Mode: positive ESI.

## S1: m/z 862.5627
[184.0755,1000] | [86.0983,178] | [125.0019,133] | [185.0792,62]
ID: No confident match or formula. tR 4.4 min.

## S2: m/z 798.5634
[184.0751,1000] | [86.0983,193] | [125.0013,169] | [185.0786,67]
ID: Lipid PC 36:4;O (C44H80NO9P, [M+H]+); chains and positions are not fixed. Estimated probability 0.96. tR 4.8 min.
Peaks:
- 86.0983 C5H12N+
- 184.0751 C5H15NO4P+

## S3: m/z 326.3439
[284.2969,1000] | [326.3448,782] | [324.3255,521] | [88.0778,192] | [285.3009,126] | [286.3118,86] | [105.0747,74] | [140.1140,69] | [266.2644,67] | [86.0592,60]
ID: C21H44NO+; most likely C21H43NO as [M+H]+. No structure assigned. Estimated probability 0.92. tR 4.9 min.
Peaks:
- 88.0778 C4H10NO+
- 284.2969 C18H38NO+ loss of C3H6
- 286.3118 C18H40NO+ loss of C3H4
- 326.3448 C21H44NO+ (precursor)
Possible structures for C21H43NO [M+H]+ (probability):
- N-propyloctadecanamide, CCCCCCCCCCCCCCCCCC(=O)NCCC (0.10)
- none of these (0.90)

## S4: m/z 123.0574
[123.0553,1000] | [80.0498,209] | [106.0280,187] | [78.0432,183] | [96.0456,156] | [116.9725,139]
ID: Not annotated. tR 5.0 min.

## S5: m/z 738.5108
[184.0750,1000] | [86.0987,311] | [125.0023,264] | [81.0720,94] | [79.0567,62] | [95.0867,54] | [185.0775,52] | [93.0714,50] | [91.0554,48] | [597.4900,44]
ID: Composition C41H73NO8P+; not identified further. Likely class: Glycerophospholipids. Estimated probability 0.98. tR 5.3 min.
Peaks:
- 79.0567 C6H7+
- 81.0720 C6H9+
- 86.0987 C5H12N+
- 91.0554 C7H7+
- 93.0714 C7H9+
- 95.0867 C7H11+
- 184.0750 C5H15NO4P+

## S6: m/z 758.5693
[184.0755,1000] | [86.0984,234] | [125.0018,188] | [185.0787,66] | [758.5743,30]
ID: Fragments are those of a phosphatidylcholine. Mass fits PC 34:2, C42H80NO8P, as [M+H]+. tR 5.4 min.
Peaks:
- 86.0984 C5H12N+
- 184.0755 C5H15NO4P+
- 758.5743 C42H81NO8P+ (precursor)

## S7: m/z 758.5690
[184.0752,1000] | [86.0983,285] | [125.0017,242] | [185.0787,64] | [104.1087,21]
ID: phosphatidylcholine; PC 34:2; C42H80NO8P; [M+H]+. tR 5.4 min.
Peaks:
- 86.0983 C5H12N+
- 184.0752 C5H15NO4P+

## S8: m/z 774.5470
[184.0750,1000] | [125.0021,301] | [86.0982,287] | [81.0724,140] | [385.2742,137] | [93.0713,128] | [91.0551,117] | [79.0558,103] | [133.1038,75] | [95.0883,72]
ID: Composition C45H77NO7P+; not identified further. Likely class: Glycerophospholipids. Estimated probability 0.98. tR 5.7 min.
Peaks:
- 79.0558 C6H7+
- 81.0724 C6H9+
- 86.0982 C5H12N+
- 91.0551 C7H7+
- 93.0713 C7H9+
- 95.0883 C7H11+
- 133.1038 C10H13+
- 184.0750 C5H15NO4P+

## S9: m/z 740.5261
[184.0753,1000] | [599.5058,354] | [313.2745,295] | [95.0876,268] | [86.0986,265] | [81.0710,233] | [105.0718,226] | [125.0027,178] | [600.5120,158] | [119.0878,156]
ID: Composition C41H75NO8P+; not identified further. Likely class: Glycerophospholipids. Estimated probability 1.00. tR 5.7 min.
Peaks:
- 81.0710 C6H9+
- 86.0986 C5H12N+
- 95.0876 C7H11+
- 105.0718 C8H9+
- 119.0878 C9H11+
- 184.0753 C5H15NO4P+
- 313.2745 C19H37O3+

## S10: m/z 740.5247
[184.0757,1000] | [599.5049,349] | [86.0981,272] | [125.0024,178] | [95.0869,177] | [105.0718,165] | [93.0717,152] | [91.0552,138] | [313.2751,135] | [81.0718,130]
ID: Composition C41H75NO8P+; not identified further. Likely class: Glycerophospholipids. Estimated probability 1.00. tR 5.8 min.
Peaks:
- 81.0718 C6H9+
- 86.0981 C5H12N+
- 91.0552 C7H7+
- 93.0717 C7H9+
- 95.0869 C7H11+
- 105.0718 C8H9+
- 184.0757 C5H15NO4P+
- 313.2751 C19H37O3+

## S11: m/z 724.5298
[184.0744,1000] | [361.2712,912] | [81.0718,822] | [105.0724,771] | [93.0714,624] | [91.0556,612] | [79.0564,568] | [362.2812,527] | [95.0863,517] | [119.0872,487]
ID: Composition C41H75NO7P+; not identified further. Likely class: Glycerophospholipids. Estimated probability 0.99. tR 5.9 min.
Peaks:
- 79.0564 C6H7+
- 81.0718 C6H9+
- 91.0556 C7H7+
- 93.0714 C7H9+
- 95.0863 C7H11+
- 105.0724 C8H9+
- 119.0872 C9H11+
- 184.0744 C5H15NO4P+

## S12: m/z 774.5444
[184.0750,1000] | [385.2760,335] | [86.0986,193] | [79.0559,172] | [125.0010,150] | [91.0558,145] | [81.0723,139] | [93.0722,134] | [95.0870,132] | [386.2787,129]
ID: Composition C45H77NO7P+; not identified further. Likely class: Glycerophospholipids. Estimated probability 0.98. tR 6.0 min.
Peaks:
- 79.0559 C6H7+
- 81.0723 C6H9+
- 86.0986 C5H12N+
- 91.0558 C7H7+
- 93.0722 C7H9+
- 95.0870 C7H11+
- 184.0750 C5H15NO4P+

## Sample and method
Source: Mus musculus
Instrument: maXis
Study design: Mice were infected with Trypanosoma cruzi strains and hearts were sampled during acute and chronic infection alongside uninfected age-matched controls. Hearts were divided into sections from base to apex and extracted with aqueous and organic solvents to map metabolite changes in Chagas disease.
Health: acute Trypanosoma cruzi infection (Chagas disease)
Material: heart tissue
Title: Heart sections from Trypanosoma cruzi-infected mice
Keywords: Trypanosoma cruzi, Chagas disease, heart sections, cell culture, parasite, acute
